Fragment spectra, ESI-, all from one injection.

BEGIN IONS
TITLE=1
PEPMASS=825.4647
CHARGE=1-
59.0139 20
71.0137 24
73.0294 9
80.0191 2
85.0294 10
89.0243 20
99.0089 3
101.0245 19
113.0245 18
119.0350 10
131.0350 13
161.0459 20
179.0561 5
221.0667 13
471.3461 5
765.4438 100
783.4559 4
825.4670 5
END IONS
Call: Ion formula C43H69O15-; adduct and structure open. Confidence 1.00. Collision energy 27.5.
Fragment ions: 59.0139 C2H3O2-; 71.0137 C3H3O2-; 73.0294 C3H5O2-; 85.0294 C4H5O2-; 89.0243 C3H5O3-; 101.0245 C4H5O3-; 113.0245 C5H5O3-; 119.0350 C4H7O4-; 131.0350 C5H7O4-; 161.0459 C6H9O5-; 179.0561 C6H11O6-; 221.0667 C8H13O7-; 765.4438 C41H65O13-; 783.4559 C41H67O14-; 825.4670 precursor

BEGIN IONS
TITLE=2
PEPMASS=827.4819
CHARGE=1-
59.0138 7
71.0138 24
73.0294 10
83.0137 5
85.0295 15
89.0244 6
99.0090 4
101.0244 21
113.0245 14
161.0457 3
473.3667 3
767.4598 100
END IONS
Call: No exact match. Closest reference: 26-(Hexopyranosyloxy)-1,21-dihydroxy-9,19-cyclolanost-24-en-3-yl hexopyranoside, CC(=CCCC(CO)C1CCC2(C)C3CCC4C(C)(C)C(OC5OC(CO)C(O)C(O)C5O)CC(O)C45CC35CCC12C)COC1OC(CO)C(O)C(O)C1O ([M+CH3COO]- 857.4904), shifted by -30.0106 (-CH2O). (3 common, 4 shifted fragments) That gives C41H68O13 ([M+CH3COO]-). The scaffold is a hypothesis. Collision energy 27.5.
Fragment ions: 59.0138 C2H3O2-; 71.0138 C3H3O2-; 83.0137 C4H3O2-; 85.0295 C4H5O2-; 89.0244 C3H5O3-; 101.0244 C4H5O3-; 113.0245 C5H5O3-; 161.0457 C6H9O5-; 767.4598 C41H67O13-

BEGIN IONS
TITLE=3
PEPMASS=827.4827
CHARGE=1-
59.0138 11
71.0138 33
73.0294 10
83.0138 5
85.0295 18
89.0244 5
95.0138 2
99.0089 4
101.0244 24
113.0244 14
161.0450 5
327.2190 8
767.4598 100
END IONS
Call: Best ion formula, uncertain: C43H71O15-. Confidence 0.90. Collision energy 27.5.
Fragment ions: 59.0138 C2H3O2-; 71.0138 C3H3O2-; 73.0294 C3H5O2-; 83.0138 C4H3O2-; 85.0295 C4H5O2-; 89.0244 C3H5O3-; 101.0244 C4H5O3-; 113.0244 C5H5O3-; 161.0450 C6H9O5-; 327.2190 C18H31O5-; 767.4598 C41H67O13-

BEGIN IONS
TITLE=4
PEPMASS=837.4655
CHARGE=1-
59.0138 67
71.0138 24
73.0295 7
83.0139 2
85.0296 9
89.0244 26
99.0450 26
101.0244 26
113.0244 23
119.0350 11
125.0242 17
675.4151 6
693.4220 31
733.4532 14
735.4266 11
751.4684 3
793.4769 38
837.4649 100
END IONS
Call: Best ion formula, uncertain: C44H69O15-. Confidence 0.84. Collision energy 27.5.
Fragment ions: 59.0138 C2H3O2-; 71.0138 C3H3O2-; 73.0295 C3H5O2-; 85.0296 C4H5O2-; 89.0244 C3H5O3-; 99.0450 C5H7O2-; 101.0244 C4H5O3-; 113.0244 C5H5O3-; 119.0350 C4H7O4-; 125.0242 C6H5O3-; 693.4220 C38H61O11-; 733.4532 C41H65O11-; 793.4769 C43H69O13-; 837.4649 precursor

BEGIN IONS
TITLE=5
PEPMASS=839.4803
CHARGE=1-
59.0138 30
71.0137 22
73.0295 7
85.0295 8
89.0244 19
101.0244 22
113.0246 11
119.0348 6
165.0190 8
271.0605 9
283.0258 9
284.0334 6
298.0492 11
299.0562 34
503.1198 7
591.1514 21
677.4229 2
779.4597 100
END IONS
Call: Ion formula C44H71O15-; adduct and structure open. Likely class: Prenol lipids. Confidence 1.00. Collision energy 27.5.
Candidates for C42H68O13 [M+CH3COO]-, with the chance of each: 0.16 Saikosaponin A, CC1OC(OC2CCC3(C)C(CCC4(C)C3C=CC35OCC6(CCC(C)(C)CC63)C(O)CC45C)C2(C)CO)C(O)C(OC2OC(CO)C(O)C(O)C2O)C1O; 0.11 Acutoside a, CC1(C)CCC2(C(=O)O)CCC3(C)C(=CCC4C5(C)CCC(OC6OC(CO)C(O)C(O)C6OC6OC(CO)C(O)C(O)C6O)C(C)(C)C5CCC43C)C2C1; 0.05 CC1(C)CCC2(C(=O)O)CCC3(C)C(=CCC4C5(C)CCC(OC6OC(CO)C(O)C(OC7OC(CO)C(O)C(O)C7O)C6O)C(C)(C)C5CCC43C)C2C1; 0.04 CC1(C)CCC2(C(=O)O)CCC3(C)C(=CCC4C5(C)CCC(OC6OC(CO)C(OC7OC(CO)C(O)C(O)C7O)C(O)C6O)C(C)(C)C5CCC43C)C2C1; 0.64 something else
Fragment ions: 59.0138 C2H3O2-; 71.0137 C3H3O2-; 73.0295 C3H5O2-; 85.0295 C4H5O2-; 89.0244 C3H5O3-; 101.0244 C4H5O3-; 113.0246 C5H5O3-; 119.0348 C4H7O4-; 165.0190 C8H5O4-; 298.0492 C16H10O6-•; 299.0562 C16H11O6-; 779.4597 C42H67O13-

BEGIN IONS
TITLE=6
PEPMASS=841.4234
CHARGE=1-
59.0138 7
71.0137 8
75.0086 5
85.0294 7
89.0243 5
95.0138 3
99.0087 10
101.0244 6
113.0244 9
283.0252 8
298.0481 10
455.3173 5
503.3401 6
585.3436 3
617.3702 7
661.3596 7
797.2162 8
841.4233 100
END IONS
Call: C42H65O17-; most likely C42H66O17 as [M-H]-. No structure assigned. Confidence 0.99. Collision energy 27.5.
Fragment ions: 59.0138 C2H3O2-; 71.0137 C3H3O2-; 75.0086 C2H3O3-; 85.0294 C4H5O2-; 89.0243 C3H5O3-; 95.0138 C5H3O2-; 99.0087 C4H3O3-; 101.0244 C4H5O3-; 113.0244 C5H5O3-; 298.0481 C16H10O6-•; 455.3173 C29H43O4-; 503.3401 C30H47O6-; 585.3436 C34H49O8-; 617.3702 C35H53O9-; 661.3596 C36H53O11-; 841.4233 precursor

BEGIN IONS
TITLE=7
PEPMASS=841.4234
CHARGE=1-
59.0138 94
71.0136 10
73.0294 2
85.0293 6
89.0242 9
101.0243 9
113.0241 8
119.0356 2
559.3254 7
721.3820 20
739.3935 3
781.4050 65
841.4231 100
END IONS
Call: Ion formula C42H65O17-; adduct and structure open. Likely class: Steroids and steroid derivatives. Confidence 0.98. Collision energy 27.5.
Fragment ions: 59.0138 C2H3O2-; 71.0136 C3H3O2-; 85.0293 C4H5O2-; 89.0242 C3H5O3-; 101.0243 C4H5O3-; 113.0241 C5H5O3-; 721.3820 C38H57O13-; 781.4050 C40H61O15-; 841.4231 precursor

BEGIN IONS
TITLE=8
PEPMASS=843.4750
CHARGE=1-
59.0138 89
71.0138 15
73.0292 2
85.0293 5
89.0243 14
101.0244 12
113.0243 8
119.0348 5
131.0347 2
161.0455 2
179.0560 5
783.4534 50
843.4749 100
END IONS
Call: Ion formula C43H71O16-; adduct and structure open. Likely class: Steroids and steroid derivatives. Confidence 1.00. Collision energy 27.5.
Fragment ions: 59.0138 C2H3O2-; 71.0138 C3H3O2-; 85.0293 C4H5O2-; 89.0243 C3H5O3-; 101.0244 C4H5O3-; 113.0243 C5H5O3-; 119.0348 C4H7O4-; 179.0560 C6H11O6-; 783.4534 C41H67O14-; 843.4749 precursor

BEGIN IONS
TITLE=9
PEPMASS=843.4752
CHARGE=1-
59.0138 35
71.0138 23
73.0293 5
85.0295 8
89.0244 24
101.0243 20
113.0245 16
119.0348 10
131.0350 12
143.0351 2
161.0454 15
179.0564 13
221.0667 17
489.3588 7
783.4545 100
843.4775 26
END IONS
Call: Ion formula C43H71O16-; adduct and structure open. Likely class: Steroids and steroid derivatives. Confidence 1.00. Collision energy 27.5.
Fragment ions: 59.0138 C2H3O2-; 71.0138 C3H3O2-; 73.0293 C3H5O2-; 85.0295 C4H5O2-; 89.0244 C3H5O3-; 101.0243 C4H5O3-; 113.0245 C5H5O3-; 119.0348 C4H7O4-; 131.0350 C5H7O4-; 161.0454 C6H9O5-; 179.0564 C6H11O6-; 221.0667 C8H13O7-; 489.3588 C30H49O5-; 783.4545 C41H67O14-; 843.4775 precursor

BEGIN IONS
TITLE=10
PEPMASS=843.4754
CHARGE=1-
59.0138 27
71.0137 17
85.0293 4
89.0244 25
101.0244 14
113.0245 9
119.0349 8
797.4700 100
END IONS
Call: Ion formula C43H71O16-; adduct and structure open. Confidence 0.96. Collision energy 27.5.
Fragment ions: 59.0138 C2H3O2-; 71.0137 C3H3O2-; 89.0244 C3H5O3-; 101.0244 C4H5O3-; 113.0245 C5H5O3-; 119.0349 C4H7O4-; 797.4700 C42H69O14-

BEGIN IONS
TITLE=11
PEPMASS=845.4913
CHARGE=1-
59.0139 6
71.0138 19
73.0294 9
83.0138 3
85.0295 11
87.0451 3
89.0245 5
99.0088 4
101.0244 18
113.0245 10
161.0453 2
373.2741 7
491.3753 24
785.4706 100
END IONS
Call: C43H73O16-; most likely C41H70O14 as [M+CH3COO]-. No structure assigned. Confidence 0.98. Collision energy 27.5.
Fragment ions: 59.0139 C2H3O2-; 71.0138 C3H3O2-; 73.0294 C3H5O2-; 85.0295 C4H5O2-; 89.0245 C3H5O3-; 99.0088 C4H3O3-; 101.0244 C4H5O3-; 113.0245 C5H5O3-; 373.2741 C24H37O3-; 491.3753 C30H51O5-; 785.4706 C41H69O14-

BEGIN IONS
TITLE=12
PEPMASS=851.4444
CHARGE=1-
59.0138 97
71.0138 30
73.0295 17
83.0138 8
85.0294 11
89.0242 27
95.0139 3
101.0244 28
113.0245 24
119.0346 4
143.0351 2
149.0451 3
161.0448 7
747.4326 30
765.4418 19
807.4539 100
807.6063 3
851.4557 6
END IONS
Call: C44H67O16-; most likely C44H68O16 as [M-H]-. No structure assigned. Likely class: Prenol lipids. Confidence 0.96. Collision energy 27.5.
Fragment ions: 59.0138 C2H3O2-; 71.0138 C3H3O2-; 73.0295 C3H5O2-; 83.0138 C4H3O2-; 85.0294 C4H5O2-; 89.0242 C3H5O3-; 101.0244 C4H5O3-; 113.0245 C5H5O3-; 161.0448 C6H9O5-; 747.4326 C41H63O12-; 765.4418 C41H65O13-; 807.4539 C43H67O14-

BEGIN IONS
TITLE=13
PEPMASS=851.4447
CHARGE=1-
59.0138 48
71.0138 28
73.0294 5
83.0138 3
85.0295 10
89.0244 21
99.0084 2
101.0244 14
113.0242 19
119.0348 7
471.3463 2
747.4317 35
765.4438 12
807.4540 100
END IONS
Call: C44H67O16-; most likely C44H68O16 as [M-H]-. No structure assigned. Likely class: Prenol lipids. Confidence 0.96. Collision energy 27.5.
Fragment ions: 59.0138 C2H3O2-; 71.0138 C3H3O2-; 73.0294 C3H5O2-; 85.0295 C4H5O2-; 89.0244 C3H5O3-; 101.0244 C4H5O3-; 113.0242 C5H5O3-; 119.0348 C4H7O4-; 747.4317 C41H63O12-; 765.4438 C41H65O13-; 807.4540 C43H67O14-

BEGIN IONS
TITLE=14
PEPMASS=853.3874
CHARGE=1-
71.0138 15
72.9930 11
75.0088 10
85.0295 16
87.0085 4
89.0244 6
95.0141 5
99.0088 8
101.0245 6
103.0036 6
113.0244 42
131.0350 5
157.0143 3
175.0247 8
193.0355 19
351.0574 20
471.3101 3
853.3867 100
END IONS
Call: C42H61O18-; most likely C42H62O18 as [M-H]-. No structure assigned. Likely class: Prenol lipids. Confidence 0.98. Collision energy 27.5.
Fragment ions: 71.0138 C3H3O2-; 72.9930 C2HO3-; 75.0088 C2H3O3-; 85.0295 C4H5O2-; 87.0085 C3H3O3-; 89.0244 C3H5O3-; 95.0141 C5H3O2-; 99.0088 C4H3O3-; 101.0245 C4H5O3-; 103.0036 C3H3O4-; 113.0244 C5H5O3-; 131.0350 C5H7O4-; 157.0143 C6H5O5-; 175.0247 C6H7O6-; 193.0355 C6H9O7-; 351.0574 C12H15O12-; 853.3867 precursor

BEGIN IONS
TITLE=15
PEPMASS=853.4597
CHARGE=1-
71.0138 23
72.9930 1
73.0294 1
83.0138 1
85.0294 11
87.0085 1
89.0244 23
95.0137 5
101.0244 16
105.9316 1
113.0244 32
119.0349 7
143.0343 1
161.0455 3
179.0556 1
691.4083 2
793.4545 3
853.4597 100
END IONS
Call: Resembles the [M+HCOO]- spectrum of Zingibroside R1 (CC1(C)CCC2(C(=O)O)CCC3(C)C(=CCC4C5(C)CCC(OC6OC(C(=O)O)C(O)C(O)C6OC6OC(CO)C(O)C(O)C6O)C(C)(C)C5CCC43C)C2C1, m/z 839.4435); the precursor differs by +CH2. (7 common, 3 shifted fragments) Likely C43H68O14, observed as [M+HCOO]-. The scaffold is a hypothesis. Collision energy 27.5.
Fragment ions: 71.0138 C3H3O2-; 73.0294 C3H5O2-; 83.0138 C4H3O2-; 85.0294 C4H5O2-; 87.0085 C3H3O3-; 89.0244 C3H5O3-; 95.0137 C5H3O2-; 101.0244 C4H5O3-; 113.0244 C5H5O3-; 119.0349 C4H7O4-; 853.4597 precursor

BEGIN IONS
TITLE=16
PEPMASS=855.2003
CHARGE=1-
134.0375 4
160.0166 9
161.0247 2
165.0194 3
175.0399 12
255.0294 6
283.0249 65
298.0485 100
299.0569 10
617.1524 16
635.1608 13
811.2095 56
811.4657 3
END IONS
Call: C40H39O21-; most likely C40H40O21 as [M-H]-. No structure assigned. Likely class: Flavonoids. Confidence 0.98. Collision energy 27.5.
Fragment ions: 175.0399 C10H7O3-; 298.0485 C16H10O6-•; 299.0569 C16H11O6-; 617.1524 C29H29O15-; 635.1608 C29H31O16-; 811.2095 C39H39O19-

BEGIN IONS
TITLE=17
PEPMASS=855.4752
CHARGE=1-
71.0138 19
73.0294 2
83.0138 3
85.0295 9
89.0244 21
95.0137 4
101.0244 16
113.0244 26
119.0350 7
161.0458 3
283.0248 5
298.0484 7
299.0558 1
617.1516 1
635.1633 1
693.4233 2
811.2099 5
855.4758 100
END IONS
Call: C44H71O16-; most likely C44H72O16 as [M-H]-. No structure assigned. Confidence 0.97. Collision energy 27.5.
Fragment ions: 71.0138 C3H3O2-; 73.0294 C3H5O2-; 83.0138 C4H3O2-; 85.0295 C4H5O2-; 89.0244 C3H5O3-; 95.0137 C5H3O2-; 101.0244 C4H5O3-; 113.0244 C5H5O3-; 119.0350 C4H7O4-; 161.0458 C6H9O5-; 298.0484 C16H10O6-•; 299.0558 C16H11O6-; 693.4233 C38H61O11-; 855.4758 precursor

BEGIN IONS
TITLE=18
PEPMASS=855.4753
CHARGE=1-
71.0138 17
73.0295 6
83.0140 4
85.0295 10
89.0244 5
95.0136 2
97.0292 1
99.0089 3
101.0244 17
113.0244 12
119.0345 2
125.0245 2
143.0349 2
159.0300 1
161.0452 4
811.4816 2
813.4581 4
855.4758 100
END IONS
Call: C44H71O16-; most likely C44H72O16 as [M-H]-. No structure assigned. Confidence 0.99. Collision energy 27.5.
Fragment ions: 71.0138 C3H3O2-; 73.0295 C3H5O2-; 83.0140 C4H3O2-; 85.0295 C4H5O2-; 89.0244 C3H5O3-; 95.0136 C5H3O2-; 97.0292 C5H5O2-; 99.0089 C4H3O3-; 101.0244 C4H5O3-; 113.0244 C5H5O3-; 119.0345 C4H7O4-; 125.0245 C6H5O3-; 143.0349 C6H7O4-; 159.0300 C6H7O5-; 161.0452 C6H9O5-; 855.4758 precursor

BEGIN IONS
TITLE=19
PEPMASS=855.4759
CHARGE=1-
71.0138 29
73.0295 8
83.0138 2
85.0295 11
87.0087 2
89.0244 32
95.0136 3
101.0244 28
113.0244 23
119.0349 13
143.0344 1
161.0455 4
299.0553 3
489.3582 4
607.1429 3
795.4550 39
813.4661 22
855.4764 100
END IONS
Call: Ion formula C44H71O16-; adduct and structure open. Confidence 1.00. Collision energy 27.5.
Fragment ions: 71.0138 C3H3O2-; 73.0295 C3H5O2-; 83.0138 C4H3O2-; 85.0295 C4H5O2-; 87.0087 C3H3O3-; 89.0244 C3H5O3-; 95.0136 C5H3O2-; 101.0244 C4H5O3-; 113.0244 C5H5O3-; 119.0349 C4H7O4-; 161.0455 C6H9O5-; 489.3582 C30H49O5-; 795.4550 C42H67O14-; 813.4661 C42H69O15-; 855.4764 precursor

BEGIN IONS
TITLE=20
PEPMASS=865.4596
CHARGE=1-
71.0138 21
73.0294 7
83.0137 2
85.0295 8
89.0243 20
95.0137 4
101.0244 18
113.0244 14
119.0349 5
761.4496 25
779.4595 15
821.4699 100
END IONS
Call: C45H69O16-; most likely C45H70O16 as [M-H]-. No structure assigned. Confidence 0.95. Collision energy 27.5.
Fragment ions: 71.0138 C3H3O2-; 73.0294 C3H5O2-; 85.0295 C4H5O2-; 89.0243 C3H5O3-; 101.0244 C4H5O3-; 113.0244 C5H5O3-; 119.0349 C4H7O4-; 761.4496 C42H65O12-; 779.4595 C42H67O13-; 821.4699 C44H69O14-

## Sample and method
Source given for the study: Astragalus membranaceus
MS platform: Q Exactive
Data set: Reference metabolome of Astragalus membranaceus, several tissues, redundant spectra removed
